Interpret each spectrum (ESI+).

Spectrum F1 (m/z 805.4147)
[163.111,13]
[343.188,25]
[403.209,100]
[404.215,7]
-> Ion formula C46H61O12+; adduct and structure open. Eluted at 12.7 min.
Peak formulas, by exact mass: 163.111: C11H15O+; 343.188: C21H27O4+; 403.209: C23H31O6+

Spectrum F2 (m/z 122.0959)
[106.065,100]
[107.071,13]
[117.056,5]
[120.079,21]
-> Likely formula C8H11N ([M+H]+, ion C8H12N+). Eluted at 12.8 min.
Possible structures for C8H11N [M+H]+ (probability): 2,4,6-Trimethylpyridine, Cc1cc(C)nc(C)c1: 0.12; 2,4,5-trimethylpyridine, Cc1cc(C)c(C)cn1: 0.03; 2,3,6-trimethylpyridine, Cc1ccc(C)c(C)n1: 0.03; 2,3,4-trimethylpyridine, Cc1ccnc(C)c1C: 0.03; 2,3,5-Trimethylpyridine, Cc1cnc(C)c(C)c1: 0.03; not listed: 0.76
Peak formulas, by exact mass: 106.065: C7H8N+ (CH4 lost)

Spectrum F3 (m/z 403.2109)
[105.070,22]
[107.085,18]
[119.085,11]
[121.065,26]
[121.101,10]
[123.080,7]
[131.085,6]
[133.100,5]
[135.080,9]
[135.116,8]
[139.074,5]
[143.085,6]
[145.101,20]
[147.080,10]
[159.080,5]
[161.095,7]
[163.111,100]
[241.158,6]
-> Ion formula C23H31O6+; adduct and structure open. Eluted at 12.5 min.
Peak formulas, by exact mass: 105.070: C8H9+; 107.085: C8H11+; 119.085: C9H11+; 121.065: C8H9O+; 121.101: C9H13+; 123.080: C8H11O+; 131.085: C10H11+; 133.100: C10H13+; 135.080: C9H11O+; 135.116: C10H15+; 139.074: C8H11O2+; 143.085: C11H11+; 145.101: C11H13+; 147.080: C10H11O+; 159.080: C11H11O+; 161.095: C11H13O+; 163.111: C11H15O+; 241.158: C17H21O+

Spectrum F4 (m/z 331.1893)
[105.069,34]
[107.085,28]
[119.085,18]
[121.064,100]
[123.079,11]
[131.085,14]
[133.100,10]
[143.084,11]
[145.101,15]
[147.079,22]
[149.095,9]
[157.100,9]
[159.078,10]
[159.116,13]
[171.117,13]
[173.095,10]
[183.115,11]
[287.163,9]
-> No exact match. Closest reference: Corticosterone, CC12CCC(=O)C=C1CCC1C2C(O)CC2(C)C(C(=O)CO)CCC12 ([M+H]+ 347.2217), shifted by -16.0313 (-CH4). (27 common, 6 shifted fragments) Formula C20H26O4, [M+H]+. The formula is firmer than the structure. Eluted at 11.4 min.
Peak formulas, by exact mass: 105.069: C8H9+; 107.085: C8H11+; 119.085: C9H11+; 121.064: C8H9O+; 123.079: C8H11O+; 131.085: C10H11+; 133.100: C10H13+; 143.084: C11H11+; 145.101: C11H13+; 147.079: C10H11O+; 149.095: C10H13O+; 157.100: C12H13+; 159.116: C12H15+; 171.117: C13H15+; 173.095: C12H13O+; 183.115: C14H15+

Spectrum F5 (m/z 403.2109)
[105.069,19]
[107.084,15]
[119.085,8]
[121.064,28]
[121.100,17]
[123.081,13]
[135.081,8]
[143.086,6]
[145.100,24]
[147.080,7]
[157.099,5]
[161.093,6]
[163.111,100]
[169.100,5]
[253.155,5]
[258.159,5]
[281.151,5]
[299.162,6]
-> Likely formula C23H30O6 ([M+H]+, ion C23H31O6+). Eluted at 13.0 min.
Peak formulas, by exact mass: 105.069: C8H9+; 107.084: C8H11+; 119.085: C9H11+; 121.064: C8H9O+; 121.100: C9H13+; 135.081: C9H11O+; 145.100: C11H13+; 147.080: C10H11O+; 157.099: C12H13+; 163.111: C11H15O+; 169.100: C13H13+; 281.151: C19H21O2+; 299.162: C19H23O3+

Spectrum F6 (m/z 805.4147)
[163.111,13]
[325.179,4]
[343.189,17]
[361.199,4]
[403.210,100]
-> Ion formula C46H61O12+; adduct and structure open. Likely class: Steroids and steroid derivatives. Eluted at 12.6 min.
Peak formulas, by exact mass: 163.111: C11H15O+; 325.179: C21H25O3+; 343.189: C21H27O4+; 361.199: C21H29O5+; 403.210: C23H31O6+

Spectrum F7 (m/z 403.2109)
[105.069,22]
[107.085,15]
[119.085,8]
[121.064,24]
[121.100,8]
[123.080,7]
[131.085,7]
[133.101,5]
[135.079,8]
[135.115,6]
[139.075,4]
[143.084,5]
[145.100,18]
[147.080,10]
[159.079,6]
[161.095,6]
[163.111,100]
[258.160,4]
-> Ion formula C23H31O6+; adduct and structure open. Likely class: Steroids and steroid derivatives. Eluted at 12.8 min.
Peak formulas, by exact mass: 105.069: C8H9+; 107.085: C8H11+; 119.085: C9H11+; 121.064: C8H9O+; 121.100: C9H13+; 123.080: C8H11O+; 131.085: C10H11+; 133.101: C10H13+; 135.079: C9H11O+; 135.115: C10H15+; 139.075: C8H11O2+; 143.084: C11H11+; 145.100: C11H13+; 147.080: C10H11O+; 159.079: C11H11O+; 161.095: C11H13O+; 163.111: C11H15O+

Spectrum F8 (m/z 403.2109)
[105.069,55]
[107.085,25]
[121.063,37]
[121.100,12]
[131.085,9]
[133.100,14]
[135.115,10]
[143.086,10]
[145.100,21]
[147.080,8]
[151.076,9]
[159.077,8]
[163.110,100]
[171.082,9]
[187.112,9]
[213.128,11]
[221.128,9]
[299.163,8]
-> Likely formula C23H30O6 ([M+H]+, ion C23H31O6+). Likely class: Steroids and steroid derivatives. Eluted at 13.1 min.
Peak formulas, by exact mass: 105.069: C8H9+; 107.085: C8H11+; 121.100: C9H13+; 131.085: C10H11+; 133.100: C10H13+; 145.100: C11H13+; 147.080: C10H11O+; 163.110: C11H15O+; 187.112: C13H15O+; 299.163: C19H23O3+

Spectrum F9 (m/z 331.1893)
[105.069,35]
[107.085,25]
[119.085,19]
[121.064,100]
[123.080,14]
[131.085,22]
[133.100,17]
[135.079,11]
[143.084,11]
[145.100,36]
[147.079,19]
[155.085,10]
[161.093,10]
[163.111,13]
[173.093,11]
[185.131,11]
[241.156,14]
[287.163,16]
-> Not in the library, but it fragments like 11-Ketotestosterone (CC12CCC(=O)C=C1CCC1C2C(=O)CC2(C)C(O)CCC12) offset by +27.9949 = +CO. 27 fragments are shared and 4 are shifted. So [M+H]+ of C20H26O4. The scaffold is a hypothesis. Eluted at 11.4 min.
Peak formulas, by exact mass: 105.069: C8H9+; 107.085: C8H11+; 119.085: C9H11+; 121.064: C8H9O+; 123.080: C8H11O+; 131.085: C10H11+; 133.100: C10H13+; 135.079: C9H11O+; 143.084: C11H11+; 145.100: C11H13+; 147.079: C10H11O+; 155.085: C12H11+; 163.111: C11H15O+; 185.131: C14H17+; 287.163: C18H23O3+ (C2H4O lost)

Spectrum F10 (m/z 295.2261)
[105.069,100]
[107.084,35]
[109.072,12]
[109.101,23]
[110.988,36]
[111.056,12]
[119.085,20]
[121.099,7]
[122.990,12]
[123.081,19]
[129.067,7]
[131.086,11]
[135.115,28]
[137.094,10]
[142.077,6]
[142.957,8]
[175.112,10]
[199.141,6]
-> Ion formula C18H31O3+; adduct and structure open. Eluted at 14.9 min.
Peak formulas, by exact mass: 105.069: C8H9+; 107.084: C8H11+; 109.101: C8H13+; 119.085: C9H11+; 123.081: C8H11O+; 131.086: C10H11+; 135.115: C10H15+

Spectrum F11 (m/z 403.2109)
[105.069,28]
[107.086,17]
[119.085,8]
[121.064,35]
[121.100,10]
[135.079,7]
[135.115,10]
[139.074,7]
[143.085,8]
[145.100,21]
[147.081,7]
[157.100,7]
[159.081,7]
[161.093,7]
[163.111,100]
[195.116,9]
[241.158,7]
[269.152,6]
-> Likely formula C23H30O6 ([M+H]+, ion C23H31O6+). Eluted at 12.9 min.
Peak formulas, by exact mass: 105.069: C8H9+; 107.086: C8H11+; 119.085: C9H11+; 121.064: C8H9O+; 121.100: C9H13+; 135.079: C9H11O+; 135.115: C10H15+; 139.074: C8H11O2+; 143.085: C11H11+; 145.100: C11H13+; 147.081: C10H11O+; 157.100: C12H13+; 159.081: C11H11O+; 163.111: C11H15O+; 195.116: C15H15+; 241.158: C17H21O+; 269.152: C18H21O2+

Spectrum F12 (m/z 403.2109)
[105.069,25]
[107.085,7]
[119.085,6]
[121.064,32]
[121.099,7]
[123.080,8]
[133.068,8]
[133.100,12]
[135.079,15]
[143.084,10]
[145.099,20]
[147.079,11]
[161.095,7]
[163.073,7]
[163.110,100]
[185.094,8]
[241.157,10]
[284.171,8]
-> Likely formula C23H30O6 ([M+H]+, ion C23H31O6+). Eluted at 11.1 min.
Peak formulas, by exact mass: 105.069: C8H9+; 107.085: C8H11+; 119.085: C9H11+; 121.064: C8H9O+; 123.080: C8H11O+; 133.100: C10H13+; 135.079: C9H11O+; 143.084: C11H11+; 147.079: C10H11O+; 161.095: C11H13O+; 163.110: C11H15O+; 241.157: C17H21O+

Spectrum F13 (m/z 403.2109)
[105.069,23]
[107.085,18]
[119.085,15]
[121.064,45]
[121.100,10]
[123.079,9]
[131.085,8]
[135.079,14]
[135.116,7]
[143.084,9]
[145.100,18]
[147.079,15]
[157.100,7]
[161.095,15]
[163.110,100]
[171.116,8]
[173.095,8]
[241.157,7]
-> Likely formula C23H30O6 ([M+H]+, ion C23H31O6+). Eluted at 10.9 min.
Peak formulas, by exact mass: 105.069: C8H9+; 107.085: C8H11+; 119.085: C9H11+; 121.064: C8H9O+; 121.100: C9H13+; 123.079: C8H11O+; 131.085: C10H11+; 135.079: C9H11O+; 135.116: C10H15+; 143.084: C11H11+; 145.100: C11H13+; 147.079: C10H11O+; 157.100: C12H13+; 161.095: C11H13O+; 163.110: C11H15O+; 171.116: C13H15+; 173.095: C12H13O+; 241.157: C17H21O+

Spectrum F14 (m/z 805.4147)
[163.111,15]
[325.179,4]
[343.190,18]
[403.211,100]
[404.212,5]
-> Ion formula C46H61O12+; adduct and structure open. Likely class: Steroids and steroid derivatives. Eluted at 12.6 min.
Peak formulas, by exact mass: 163.111: C11H15O+; 325.179: C21H25O3+; 343.190: C21H27O4+; 403.211: C23H31O6+

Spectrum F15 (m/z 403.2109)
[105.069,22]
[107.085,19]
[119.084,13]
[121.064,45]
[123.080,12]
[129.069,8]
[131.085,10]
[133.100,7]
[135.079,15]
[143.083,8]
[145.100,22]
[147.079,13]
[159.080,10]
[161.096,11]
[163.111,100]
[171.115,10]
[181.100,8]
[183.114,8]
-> Likely formula C23H30O6 ([M+H]+, ion C23H31O6+). Likely class: Steroids and steroid derivatives. Eluted at 10.9 min.
Peak formulas, by exact mass: 105.069: C8H9+; 107.085: C8H11+; 119.084: C9H11+; 121.064: C8H9O+; 123.080: C8H11O+; 129.069: C10H9+; 131.085: C10H11+; 133.100: C10H13+; 135.079: C9H11O+; 145.100: C11H13+; 147.079: C10H11O+; 159.080: C11H11O+; 161.096: C11H13O+; 163.111: C11H15O+; 181.100: C14H13+; 183.114: C14H15+

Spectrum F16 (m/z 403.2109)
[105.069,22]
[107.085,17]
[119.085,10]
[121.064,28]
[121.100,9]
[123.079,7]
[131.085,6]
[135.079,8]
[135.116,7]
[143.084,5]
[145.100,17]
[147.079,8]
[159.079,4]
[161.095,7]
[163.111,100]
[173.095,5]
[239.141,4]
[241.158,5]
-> Ion formula C23H31O6+; adduct and structure open. Eluted at 12.7 min.
Peak formulas, by exact mass: 105.069: C8H9+; 107.085: C8H11+; 119.085: C9H11+; 121.064: C8H9O+; 121.100: C9H13+; 123.079: C8H11O+; 131.085: C10H11+; 135.079: C9H11O+; 135.116: C10H15+; 143.084: C11H11+; 145.100: C11H13+; 147.079: C10H11O+; 159.079: C11H11O+; 161.095: C11H13O+; 163.111: C11H15O+; 173.095: C12H13O+; 239.141: C17H19O+; 241.158: C17H21O+

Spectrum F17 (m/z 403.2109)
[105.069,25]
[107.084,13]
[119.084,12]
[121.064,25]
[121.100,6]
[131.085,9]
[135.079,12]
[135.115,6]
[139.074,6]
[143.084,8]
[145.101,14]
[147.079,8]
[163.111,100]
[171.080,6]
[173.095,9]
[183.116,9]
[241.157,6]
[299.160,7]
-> Likely formula C23H30O6 ([M+H]+, ion C23H31O6+). Likely class: Steroids and steroid derivatives. Eluted at 12.9 min.
Peak formulas, by exact mass: 105.069: C8H9+; 107.084: C8H11+; 119.084: C9H11+; 121.064: C8H9O+; 121.100: C9H13+; 131.085: C10H11+; 135.079: C9H11O+; 135.115: C10H15+; 139.074: C8H11O2+; 143.084: C11H11+; 145.101: C11H13+; 147.079: C10H11O+; 163.111: C11H15O+; 171.080: C12H11O+; 173.095: C12H13O+; 183.116: C14H15+; 241.157: C17H21O+

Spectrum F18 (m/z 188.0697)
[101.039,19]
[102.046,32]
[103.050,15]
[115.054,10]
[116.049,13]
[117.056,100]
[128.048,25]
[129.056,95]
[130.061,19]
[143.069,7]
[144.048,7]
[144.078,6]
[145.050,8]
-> Ion formula C11H10NO2+; adduct and structure open. Eluted at 10.8 min.
Peak formulas, by exact mass: 101.039: C8H5+ (C3H5NO2 lost); 102.046: C8H6+•; 115.054: C9H7+ (C2H3NO2 lost); 116.049: C8H6N+ (C3H4O2 lost); 117.056: C8H7N+•; 128.048: C9H6N+ (C2H4O2 lost); 129.056: C9H7N+•

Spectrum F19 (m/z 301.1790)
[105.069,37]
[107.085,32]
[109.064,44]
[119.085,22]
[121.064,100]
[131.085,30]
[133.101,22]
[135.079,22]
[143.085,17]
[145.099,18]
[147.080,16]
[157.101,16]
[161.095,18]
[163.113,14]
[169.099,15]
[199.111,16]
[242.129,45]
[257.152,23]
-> Likely formula C19H24O3 ([M+H]+, ion C19H25O3+). Eluted at 11.6 min.
Peak formulas, by exact mass: 105.069: C8H9+; 107.085: C8H11+; 109.064: C7H9O+; 119.085: C9H11+; 121.064: C8H9O+; 131.085: C10H11+; 133.101: C10H13+; 135.079: C9H11O+; 143.085: C11H11+; 147.080: C10H11O+; 157.101: C12H13+; 161.095: C11H13O+; 199.111: C14H15O+; 242.129: C16H18O2+•; 257.152: C17H21O2+ (C2H4O lost)

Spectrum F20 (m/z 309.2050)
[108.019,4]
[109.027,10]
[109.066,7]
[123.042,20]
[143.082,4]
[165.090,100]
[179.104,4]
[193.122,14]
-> Likely formula C18H28O4 ([M+H]+, ion C18H29O4+). Eluted at 16.4 min.
Peak formulas, by exact mass: 109.027: C6H5O2+; 123.042: C7H7O2+; 165.090: C10H13O2+; 193.122: C12H17O2+

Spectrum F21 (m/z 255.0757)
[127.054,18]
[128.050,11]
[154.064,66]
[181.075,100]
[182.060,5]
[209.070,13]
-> Level 3: related to the [M+H]+ ion of methyl 1-oxo-4-(1H-pyrrol-2-yl)-2H-isoquinoline-3-carboxylate, COC(=O)c1[nH]c(=O)c2ccccc2c1-c1ccc[nH]1, with -CH2 (-14.0157 Da). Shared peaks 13, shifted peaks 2. So [M+H]+ of C14H10N2O3. Suggests one CH2 fewer (demethylated form or lower homolog). Treat the relationship as a lead only. Eluted at 11.6 min.
Peak formulas, by exact mass: 127.054: C10H7+; 128.050: C9H6N+; 154.064: C11H8N+; 181.075: C12H9N2+ (C2H2O3 lost); 209.070: C13H9N2O+ (CH2O2 lost)

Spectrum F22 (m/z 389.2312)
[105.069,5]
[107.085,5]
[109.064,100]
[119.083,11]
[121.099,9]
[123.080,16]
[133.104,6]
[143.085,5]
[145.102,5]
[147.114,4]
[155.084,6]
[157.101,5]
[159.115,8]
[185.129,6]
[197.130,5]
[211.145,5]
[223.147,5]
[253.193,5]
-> Likely formula C23H32O5 ([M+H]+, ion C23H33O5+). Eluted at 14.0 min.
Possible structures for C23H32O5 [M+H]+ (probability): CC(=O)OCC(=O)C1(O)CCC2C3CCC4=CC(=O)CCC4(C)C3CCC21C: 0.08; CC12CCC(=O)C=C1CCC1C2CCC2(C)C1CCC21OCOC12COCO2: 0.04; Cortexolone 17-acetate, CC(=O)OC1(C(=O)CO)CCC2C3CCC4=CC(=O)CCC4(C)C3CCC21C: 0.04; not listed: 0.84
Peak formulas, by exact mass: 105.069: C8H9+; 107.085: C8H11+; 109.064: C7H9O+; 121.099: C9H13+; 123.080: C8H11O+; 143.085: C11H11+; 145.102: C11H13+; 155.084: C12H11+; 157.101: C12H13+; 159.115: C12H15+; 197.130: C15H17+; 223.147: C17H19+; 253.193: C19H25+

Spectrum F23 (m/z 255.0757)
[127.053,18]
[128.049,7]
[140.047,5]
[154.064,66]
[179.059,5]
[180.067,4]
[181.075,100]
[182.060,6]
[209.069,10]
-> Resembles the [M+H]+ spectrum of methyl 1-oxo-4-(1H-pyrrol-2-yl)-2H-isoquinoline-3-carboxylate (COC(=O)c1[nH]c(=O)c2ccccc2c1-c1ccc[nH]1, m/z 269.0921); the precursor differs by -CH2. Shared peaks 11, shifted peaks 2. So [M+H]+ of C14H10N2O3. Most simply one CH2 fewer (demethylated form or lower homolog), position undetermined. The formula is firmer than the structure. Eluted at 11.7 min.
Peak formulas, by exact mass: 127.053: C10H7+; 128.049: C9H6N+; 154.064: C11H8N+; 179.059: C12H7N2+ (C2H4O3 lost); 181.075: C12H9N2+ (C2H2O3 lost); 209.069: C13H9N2O+ (CH2O2 lost)

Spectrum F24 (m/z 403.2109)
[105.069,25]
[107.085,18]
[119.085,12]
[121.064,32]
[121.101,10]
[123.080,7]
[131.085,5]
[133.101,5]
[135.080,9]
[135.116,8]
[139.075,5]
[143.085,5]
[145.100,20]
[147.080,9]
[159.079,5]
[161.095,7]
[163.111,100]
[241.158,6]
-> Ion formula C23H31O6+; adduct and structure open. Likely class: Steroids and steroid derivatives. Eluted at 12.6 min.
Peak formulas, by exact mass: 105.069: C8H9+; 107.085: C8H11+; 119.085: C9H11+; 121.064: C8H9O+; 121.101: C9H13+; 123.080: C8H11O+; 131.085: C10H11+; 133.101: C10H13+; 135.080: C9H11O+; 135.116: C10H15+; 139.075: C8H11O2+; 143.085: C11H11+; 145.100: C11H13+; 147.080: C10H11O+; 159.079: C11H11O+; 161.095: C11H13O+; 163.111: C11H15O+; 241.158: C17H21O+

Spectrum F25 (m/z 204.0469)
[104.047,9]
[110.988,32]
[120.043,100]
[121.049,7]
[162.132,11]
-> Ion formula C11H10NOS+; adduct and structure open. Eluted at 13.5 min.
Peak formulas, by exact mass: 110.988: C5H3OS+ (C6H7N lost); 120.043: C7H6NO+ (C4H4S lost)

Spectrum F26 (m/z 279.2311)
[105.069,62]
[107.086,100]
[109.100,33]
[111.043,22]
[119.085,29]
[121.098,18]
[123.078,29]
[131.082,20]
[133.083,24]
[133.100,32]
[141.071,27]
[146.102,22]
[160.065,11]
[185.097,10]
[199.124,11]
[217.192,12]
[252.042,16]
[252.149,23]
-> Ion formula C18H31O2+; adduct and structure open. Eluted at 14.2 min.
Peak formulas, by exact mass: 105.069: C8H9+; 107.086: C8H11+; 109.100: C8H13+; 111.043: C6H7O2+; 119.085: C9H11+; 133.100: C10H13+

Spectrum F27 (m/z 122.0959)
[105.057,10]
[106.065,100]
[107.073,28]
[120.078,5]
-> Likely formula C8H11N ([M+H]+, ion C8H12N+). Eluted at 15.4 min.
Possible structures for C8H11N [M+H]+ (probability): 2,4,6-Trimethylpyridine, Cc1cc(C)nc(C)c1: 0.07; N,N-Dimethylaniline, CN(C)c1ccccc1: 0.06; not listed: 0.87
Peak formulas, by exact mass: 106.065: C7H8N+ (CH4 lost); 107.073: C7H9N+•

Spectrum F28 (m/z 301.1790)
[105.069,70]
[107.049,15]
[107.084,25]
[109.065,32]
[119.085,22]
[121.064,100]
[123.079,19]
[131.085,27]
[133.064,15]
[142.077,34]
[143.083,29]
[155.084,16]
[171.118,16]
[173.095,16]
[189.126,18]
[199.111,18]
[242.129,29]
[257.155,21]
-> Likely formula C19H24O3 ([M+H]+, ion C19H25O3+). Likely class: Steroids and steroid derivatives. Eluted at 11.7 min.
Peak formulas, by exact mass: 105.069: C8H9+; 107.049: C7H7O+; 107.084: C8H11+; 109.065: C7H9O+; 119.085: C9H11+; 121.064: C8H9O+; 123.079: C8H11O+; 131.085: C10H11+; 133.064: C9H9O+; 142.077: C11H10+•; 155.084: C12H11+; 173.095: C12H13O+; 189.126: C13H17O+; 199.111: C14H15O+; 242.129: C16H18O2+•

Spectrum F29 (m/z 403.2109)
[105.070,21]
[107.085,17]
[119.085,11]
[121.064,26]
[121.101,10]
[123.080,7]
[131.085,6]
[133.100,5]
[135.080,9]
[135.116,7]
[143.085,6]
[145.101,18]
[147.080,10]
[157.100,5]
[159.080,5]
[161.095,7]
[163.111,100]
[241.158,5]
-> Ion formula C23H31O6+; adduct and structure open. Likely class: Steroids and steroid derivatives. Eluted at 12.5 min.
Peak formulas, by exact mass: 105.070: C8H9+; 107.085: C8H11+; 119.085: C9H11+; 121.064: C8H9O+; 121.101: C9H13+; 123.080: C8H11O+; 131.085: C10H11+; 133.100: C10H13+; 135.080: C9H11O+; 135.116: C10H15+; 143.085: C11H11+; 145.101: C11H13+; 147.080: C10H11O+; 157.100: C12H13+; 159.080: C11H11O+; 161.095: C11H13O+; 163.111: C11H15O+; 241.158: C17H21O+

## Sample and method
Source given for the study: Environmental
Mass spectrometer: Agilent 6545 LC/Q-TOF
Sample metadata: medium: GAM medium; treatment: CortisoneAcetate
Project: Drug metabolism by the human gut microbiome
